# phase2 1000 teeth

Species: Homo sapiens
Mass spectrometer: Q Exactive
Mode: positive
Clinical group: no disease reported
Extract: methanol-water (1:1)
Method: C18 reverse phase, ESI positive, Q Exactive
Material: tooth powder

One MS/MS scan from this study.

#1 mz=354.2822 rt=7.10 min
m_z = 354.282 | rel_int = 9999 | ann = C21H40NOS+ precursor / m_z = 294.278 | rel_int = 5668 | ann = C19H36NO+ /
m_z = 125.096 | rel_int = 1460 | ann = C8H13O+ / m_z = 336.272 | rel_int = 460 | ann = C21H38NS+ /
m_z = 313.328 | rel_int = 332 / m_z = 170.190 | rel_int = 326 | ann = C11H24N+ /
m_z = 97.101 | rel_int = 196 / m_z = 312.270 | rel_int = 187 /
m_z = 102.037 | rel_int = 162 / m_z = 103.075 | rel_int = 119 /
m_z = 320.295 | rel_int = 105 / m_z = 184.115 | rel_int = 99 /
m_z = 276.268 | rel_int = 69 / m_z = 156.174 | rel_int = 68 /
m_z = 256.173 | rel_int = 65
ID: Precursor ion composition C21H40NOS+; no structure assigned.
